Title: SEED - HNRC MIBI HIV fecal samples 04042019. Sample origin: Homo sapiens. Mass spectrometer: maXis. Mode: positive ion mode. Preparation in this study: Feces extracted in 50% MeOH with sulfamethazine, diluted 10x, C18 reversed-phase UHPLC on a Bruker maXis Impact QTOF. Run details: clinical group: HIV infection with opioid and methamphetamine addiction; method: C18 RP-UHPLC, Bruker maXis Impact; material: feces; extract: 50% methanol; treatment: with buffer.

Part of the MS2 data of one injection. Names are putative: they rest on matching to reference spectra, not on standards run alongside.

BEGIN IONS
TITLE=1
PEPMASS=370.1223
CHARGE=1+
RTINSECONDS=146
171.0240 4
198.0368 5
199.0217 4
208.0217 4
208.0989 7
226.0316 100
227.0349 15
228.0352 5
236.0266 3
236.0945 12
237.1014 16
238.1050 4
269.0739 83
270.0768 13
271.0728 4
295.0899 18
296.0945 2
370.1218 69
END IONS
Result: C19H20N3O3S+; most likely C19H19N3O3S as [M+H]+. No structure assigned. Likely class: Benzothiazepines. (p = 0.97).
Structure candidates for C19H19N3O3S [M+H]+, most likely first: 0.20 O=C(O)CN1CCN(C2=Nc3ccc(O)cc3Sc3ccccc32)CC1 (in silico); 0.80 not listed
Peaks: 198.0368 C12H8NS+; 226.0316 C13H8NOS+; 236.0945 C15H12N2O+•; 237.1014 C15H13N2O+; 269.0739 C15H13N2OS+; 295.0899 C17H15N2OS+ loss of C2H5NO2; 370.1218 C19H20N3O3S+ (precursor)

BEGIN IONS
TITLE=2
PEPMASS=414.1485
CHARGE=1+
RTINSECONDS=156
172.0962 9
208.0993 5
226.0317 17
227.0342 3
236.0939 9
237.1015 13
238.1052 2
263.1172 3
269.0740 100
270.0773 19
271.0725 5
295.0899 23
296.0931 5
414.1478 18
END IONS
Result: C21H24N3O4S+; most likely C21H23N3O4S as [M+H]+. No structure assigned. Likely class: Benzothiazepines. (p = 0.98).
Structure candidates for C21H23N3O4S [M+H]+, most likely first: 0.17 O=C(O)COCCN1CCN(C2=Nc3ccc(O)cc3Sc3ccccc32)CC1 (in silico); 0.83 not listed
Peaks: 172.0962 C8H14NO3+; 226.0317 C13H8NOS+; 236.0939 C9H18NO4S+; 237.1015 C15H13N2O+; 269.0740 C15H13N2OS+; 295.0899 C17H15N2OS+; 414.1478 C21H24N3O4S+ (precursor)

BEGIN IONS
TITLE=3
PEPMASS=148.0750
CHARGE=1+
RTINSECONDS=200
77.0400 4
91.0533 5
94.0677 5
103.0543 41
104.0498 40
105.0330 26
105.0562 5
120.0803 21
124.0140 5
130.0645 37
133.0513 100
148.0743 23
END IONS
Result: [M+H]+ of C9H9NO. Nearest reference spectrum 3-methyl-2-oxindole, CC1C(=O)Nc2ccccc21; the fit is partial, so an isomer is as likely. Could also be Cc1c(O)[nH]c2ccccc12. Class: Indoles and derivatives.
Peaks: 91.0533 C7H7+ loss of C2H3NO; 103.0543 C8H7+ loss of CH3NO; 104.0498 C7H6N+ loss of C2H4O; 105.0330 C7H5O+ loss of C2H5N; 120.0803 C8H10N+ loss of CO; 130.0645 C9H8N+ loss of H2O; 133.0513 C8H7NO+•; 148.0743 C9H10NO+ (precursor)

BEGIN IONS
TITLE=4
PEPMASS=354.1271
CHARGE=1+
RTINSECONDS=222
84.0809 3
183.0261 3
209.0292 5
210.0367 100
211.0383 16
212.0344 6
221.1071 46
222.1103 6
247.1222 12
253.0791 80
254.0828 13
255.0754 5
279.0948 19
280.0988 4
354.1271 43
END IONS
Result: C19H20N3O2S+; most likely C19H19N3O2S as [M+H]+. No structure assigned. Likely class: Benzothiazepines. (p = 1.00).
Structure candidates for C19H19N3O2S [M+H]+, most likely first: 0.21 O=C(O)CN1CCN(C2=Nc3ccccc3Sc3ccccc32)CC1 (in silico); 0.79 not listed
Peaks: 210.0367 C13H8NS+; 221.1071 C15H13N2+; 247.1222 C17H15N2+; 253.0791 C15H13N2S+; 279.0948 C17H15N2S+ loss of C2H5NO2; 354.1271 C19H20N3O2S+ (precursor)

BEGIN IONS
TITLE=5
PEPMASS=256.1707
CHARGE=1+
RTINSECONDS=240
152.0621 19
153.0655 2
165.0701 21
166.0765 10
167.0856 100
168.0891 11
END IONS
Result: Composition C17H22NO+; not identified further. Likely class: Benzene and substituted derivatives. (p = 1.00).
Peaks: 152.0621 C12H8+•; 167.0856 C13H11+ loss of C4H11NO

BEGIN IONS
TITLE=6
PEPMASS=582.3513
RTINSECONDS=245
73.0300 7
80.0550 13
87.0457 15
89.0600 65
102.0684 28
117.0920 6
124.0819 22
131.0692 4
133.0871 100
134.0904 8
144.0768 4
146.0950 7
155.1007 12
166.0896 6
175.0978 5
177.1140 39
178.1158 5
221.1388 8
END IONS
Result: Unknown.

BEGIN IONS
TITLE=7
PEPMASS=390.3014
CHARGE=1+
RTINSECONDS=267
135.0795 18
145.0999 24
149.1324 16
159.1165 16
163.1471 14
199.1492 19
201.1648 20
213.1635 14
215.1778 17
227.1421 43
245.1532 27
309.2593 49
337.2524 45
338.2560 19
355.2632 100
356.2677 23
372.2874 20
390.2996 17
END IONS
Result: Composition C24H40NO3+; not identified further. Likely class: Steroids and steroid derivatives. (p = 0.98).
Peaks: 135.0795 C9H11O+; 145.0999 C11H13+; 149.1324 C11H17+; 159.1165 C12H15+; 163.1471 C12H19+; 213.1635 C16H21+; 215.1778 C16H23+; 245.1532 C16H21O2+; 337.2524 C24H33O+ loss of 2 H2O + NH3; 355.2632 C24H35O2+ loss of H2O + NH3; 372.2874 C24H38NO2+ loss of H2O; 390.2996 C24H40NO3+ (precursor)

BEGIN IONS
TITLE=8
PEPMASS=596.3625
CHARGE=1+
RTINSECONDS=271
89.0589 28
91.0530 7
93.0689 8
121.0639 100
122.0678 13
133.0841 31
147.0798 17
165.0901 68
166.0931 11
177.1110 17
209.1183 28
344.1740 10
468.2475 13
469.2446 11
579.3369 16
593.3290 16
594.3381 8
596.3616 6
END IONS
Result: Composition C28H54NO12+; not identified further. Likely class: Phenol ethers. (p = 0.99).
Peaks: 89.0589 C4H9O2+; 91.0530 C7H7+; 93.0689 C7H9+; 121.0639 C8H9O+; 147.0798 C10H11O+; 165.0901 C10H13O2+; 177.1110 C8H17O4+; 209.1183 C15H15N+•; 579.3369 C28H51O12+ loss of NH3; 596.3616 C28H54NO12+ (precursor)

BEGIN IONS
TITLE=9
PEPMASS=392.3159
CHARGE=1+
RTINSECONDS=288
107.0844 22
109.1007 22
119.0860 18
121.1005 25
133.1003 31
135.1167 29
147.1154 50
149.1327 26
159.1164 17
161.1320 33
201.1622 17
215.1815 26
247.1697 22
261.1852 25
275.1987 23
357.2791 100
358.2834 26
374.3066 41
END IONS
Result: Composition C24H42NO3+; not identified further. Likely class: Steroids and steroid derivatives. (p = 1.00).
Peaks: 107.0844 C8H11+; 109.1007 C8H13+; 119.0860 C9H11+; 121.1005 C9H13+; 133.1003 C10H13+; 135.1167 C10H15+; 147.1154 C11H15+; 149.1327 C11H17+; 159.1164 C12H15+; 161.1320 C12H17+; 201.1622 C15H21+; 261.1852 C17H25O2+; 275.1987 C18H27O2+; 357.2791 C24H37O2+ loss of H2O + NH3

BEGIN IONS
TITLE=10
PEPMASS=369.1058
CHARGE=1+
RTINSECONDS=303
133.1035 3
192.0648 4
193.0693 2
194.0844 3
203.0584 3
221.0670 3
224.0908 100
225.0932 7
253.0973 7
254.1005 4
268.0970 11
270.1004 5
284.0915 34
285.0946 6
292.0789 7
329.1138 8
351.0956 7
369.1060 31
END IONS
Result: Putatively Nifedipine (C17H18N2O6, [M+Na]+): COC(=O)C1=C(C)NC(C)=C(C(=O)OC)C1c1ccccc1[N+](=O)[O-] No standard was run, so an isomer is possible. Belongs to Pyridines and derivatives.
Peaks: 192.0648 C10H10NO3+; 221.0670 C12H10N2NaO+; 224.0908 C11H14NO4+ from *C1C(C(=O)OC)=C(C)NC(C)=C1C(=O)OC; 253.0973 C15H13N2O2+; 268.0970 C16H14NO3+; 284.0915 C16H14NO4+ loss of CH4NNaO2; 292.0789 C12H15NNaO6+ loss of C5H3N; 369.1060 C17H18N2NaO6+ (precursor)

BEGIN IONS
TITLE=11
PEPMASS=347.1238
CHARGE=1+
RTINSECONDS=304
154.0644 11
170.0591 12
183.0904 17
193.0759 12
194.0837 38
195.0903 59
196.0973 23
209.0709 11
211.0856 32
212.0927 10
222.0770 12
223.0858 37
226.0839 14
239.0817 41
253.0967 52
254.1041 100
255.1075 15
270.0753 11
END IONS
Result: [M+H]+ of Nifedipine (C17H18N2O6); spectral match. COC(=O)C1=C(C)NC(C)=C(C(=O)OC)C1c1ccccc1[N+](=O)[O-] Alternative with the same formula: COC(=O)C1=C(C)N=C(C)C(C(=O)OC)C1c1ccccc1[N+](=O)[O-]. Belongs to Organoheterocyclic compounds / Pyridines and derivatives.
Peaks: 154.0644 C11H8N+; 170.0591 C11H8NO+; 183.0904 C12H11N2+; 193.0759 C13H9N2+; 194.0837 C13H10N2+•; 195.0903 C13H11N2+; 209.0709 C13H9N2O+; 211.0856 C13H11N2O+; 223.0858 C14H11N2O+; 239.0817 C14H11N2O2+; 253.0967 C15H13N2O2+ loss of C2H6O4; 254.1041 C15H14N2O2+•; 270.0753 C15H12NO4+ loss of C2H7NO2

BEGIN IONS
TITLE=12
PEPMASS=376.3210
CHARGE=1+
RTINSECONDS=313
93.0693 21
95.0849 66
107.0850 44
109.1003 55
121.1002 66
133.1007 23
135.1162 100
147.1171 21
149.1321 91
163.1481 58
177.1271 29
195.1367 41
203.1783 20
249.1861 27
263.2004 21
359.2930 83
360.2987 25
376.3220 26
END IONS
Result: Composition C24H42NO2+; not identified further. Likely class: Steroids and steroid derivatives. (p = 1.00).
Peaks: 93.0693 C7H9+; 95.0849 C7H11+; 107.0850 C8H11+; 109.1003 C8H13+; 121.1002 C9H13+; 133.1007 C10H13+; 135.1162 C10H15+; 147.1171 C11H15+; 149.1321 C11H17+; 163.1481 C12H19+; 177.1271 C12H17O+; 195.1367 C12H19O2+; 203.1783 C15H23+; 263.2004 C17H27O2+; 359.2930 C24H39O2+ loss of NH3; 376.3220 C24H42NO2+ (precursor)

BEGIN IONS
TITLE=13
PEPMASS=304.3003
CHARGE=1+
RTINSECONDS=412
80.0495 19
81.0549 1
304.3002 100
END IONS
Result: [M]+ of C21H38N: Cetylpyridinium, CCCCCCCCCCCCCCCC[n+]1ccccc1, or an isomer much like it. Likely class: Pyridines and derivatives. (p = 0.91).
Structure candidates for C21H38N [M]+, most likely first: 0.91 Cetylpyridinium, CCCCCCCCCCCCCCCC[n+]1ccccc1; 0.09 not listed
Peaks: 80.0495 C5H6N+; 304.3002 C21H38N+ (precursor)

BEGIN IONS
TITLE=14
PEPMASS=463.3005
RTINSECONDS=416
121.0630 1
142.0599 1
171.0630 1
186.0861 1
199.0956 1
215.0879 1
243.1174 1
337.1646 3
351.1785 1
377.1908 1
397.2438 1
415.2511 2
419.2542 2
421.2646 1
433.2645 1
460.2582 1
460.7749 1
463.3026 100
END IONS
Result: Unknown.

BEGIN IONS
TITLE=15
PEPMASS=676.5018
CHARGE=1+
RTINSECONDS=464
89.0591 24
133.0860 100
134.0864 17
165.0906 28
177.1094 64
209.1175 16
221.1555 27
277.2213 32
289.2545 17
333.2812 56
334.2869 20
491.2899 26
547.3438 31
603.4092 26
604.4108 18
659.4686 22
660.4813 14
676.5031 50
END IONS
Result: C36H70NO10+; most likely C36H66O10 as [M+NH4]+. No structure assigned. Likely class: Benzene and substituted derivatives. (p = 0.95).
Peaks: 165.0906 C10H13O2+; 209.1175 C12H17O3+; 547.3438 C28H51O10+; 603.4092 C32H59O10+ loss of C4H11N; 659.4686 C36H67O10+ loss of NH3; 676.5031 C36H70NO10+ (precursor)

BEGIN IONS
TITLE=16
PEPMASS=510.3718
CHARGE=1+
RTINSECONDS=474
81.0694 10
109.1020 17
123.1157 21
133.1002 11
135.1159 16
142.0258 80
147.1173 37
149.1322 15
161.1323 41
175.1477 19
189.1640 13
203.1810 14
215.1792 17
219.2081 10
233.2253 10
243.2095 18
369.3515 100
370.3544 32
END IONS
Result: C29H53NO4P+; most likely C29H52NO4P as [M+H]+. No structure assigned. Likely class: Steroids and steroid derivatives. (p = 0.73).
Structure candidates for C29H52NO4P [M+H]+, most likely first: 0.22 CC(C)CCCC(C)C1CCC2C3CC=C4CC(OP(=O)(O)OCCN)CCC4(C)C3CCC12C; 0.04 CC(C)CCCC(C)C1CCC2C3CC=C4CC(NCCOP(=O)(O)O)CCC4(C)C3CCC12C (in silico); 0.74 not listed
Peaks: 81.0694 C6H9+; 123.1157 C9H15+; 133.1002 C10H13+; 135.1159 C10H15+; 142.0258 C2H9NO4P+; 147.1173 C11H15+; 149.1322 C11H17+; 161.1323 C12H17+; 175.1477 C13H19+; 189.1640 C14H21+; 215.1792 C16H23+; 233.2253 C17H29+; 243.2095 C18H27+; 369.3515 C27H45+

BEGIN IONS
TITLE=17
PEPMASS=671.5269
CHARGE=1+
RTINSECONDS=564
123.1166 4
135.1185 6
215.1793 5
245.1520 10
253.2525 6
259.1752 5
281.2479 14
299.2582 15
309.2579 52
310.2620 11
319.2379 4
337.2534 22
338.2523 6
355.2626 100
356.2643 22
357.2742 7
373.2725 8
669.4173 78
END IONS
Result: C42H71O6+; most likely C42H70O6 as [M+H]+. No structure assigned. Likely class: Steroids and steroid derivatives. (p = 0.92).
Peaks: 123.1166 C9H15+; 215.1793 C16H23+; 245.1520 C16H21O2+; 253.2525 C17H33O+; 299.2582 C18H35O3+; 309.2579 C23H33+; 355.2626 C24H35O2+; 373.2725 C24H37O3+

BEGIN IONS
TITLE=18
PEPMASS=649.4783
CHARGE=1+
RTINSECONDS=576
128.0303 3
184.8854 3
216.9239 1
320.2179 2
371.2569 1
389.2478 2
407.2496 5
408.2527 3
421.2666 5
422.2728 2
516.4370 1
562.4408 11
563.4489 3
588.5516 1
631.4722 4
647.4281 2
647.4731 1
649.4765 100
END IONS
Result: C35H66N2NaO7+; most likely C35H66N2O7 as [M+Na]+. No structure assigned. Likely class: Carboxylic acids and derivatives. (p = 0.96).
Structure candidates for C35H66N2O7 [M+Na]+, most likely first: 0.09 CCCCCCCCCCCCCCC(=O)OC(CCCCCCC)CCCCCCC(=O)NCC(=O)NC(CO)C(=O)O; 0.07 CC(C)CCCCCCCCCCCC(=O)OC(CCCCCCCCCC(C)C)CC(=O)NCC(=O)NC(CO)C(=O)O (in silico); 0.07 NAGlySer 14:0/16:0, CCCCCCCCCCCCCC(=O)OC(CCCCCCCC)CCCCCCC(=O)NCC(=O)NC(CO)C(=O)O; 0.05 CC(C)CCCCCCCCCCC(=O)OC(CCCCCCCCCCC(C)C)CC(=O)NCC(=O)NC(CO)C(=O)O (in silico); 0.72 not listed
Peaks: 320.2179 C17H31NNaO3+; 407.2496 C20H36N2NaO5+; 421.2666 C21H38N2NaO5+; 516.4370 C31H59NNaO3+; 562.4408 C32H61NNaO5+ loss of C3H5NO2; 649.4765 C35H66N2NaO7+ (precursor)

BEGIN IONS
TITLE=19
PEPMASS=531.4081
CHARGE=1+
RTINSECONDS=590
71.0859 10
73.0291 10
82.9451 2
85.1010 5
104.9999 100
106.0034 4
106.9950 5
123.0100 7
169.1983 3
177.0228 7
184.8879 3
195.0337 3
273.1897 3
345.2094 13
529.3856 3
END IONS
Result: C30H59O5S+; most likely C30H58O5S as [M+H]+. No structure assigned. Likely class: Carboxylic acids and derivatives. (p = 0.99).
Structure candidates for C30H58O5S [M+H]+, most likely first: 0.44 Didodecyl 3,3'-sulphinylbispropionate, CCCCCCCCCCCCOC(=O)CC[S+]([O-])CCC(=O)OCCCCCCCCCCCC; 0.04 CCCCCCCCCCCCOC(=O)CCSCCC(=O)OCCCCCCC(O)CCCCC; 0.03 CCCCCCCCCCCCOC(=O)CCSCC(O)C(=O)OCCCCCCCCCCCC; 0.03 CCCCCCCCCCCCOC(=O)CCSCCC(=O)OCCCCCCCCCCCCO (in silico); 0.46 not listed
Peaks: 71.0859 C5H11+; 73.0291 C3H5O2+; 85.1010 C6H13+; 104.9999 C3H5O2S+; 123.0100 C3H7O3S+; 345.2094 C18H33O4S+
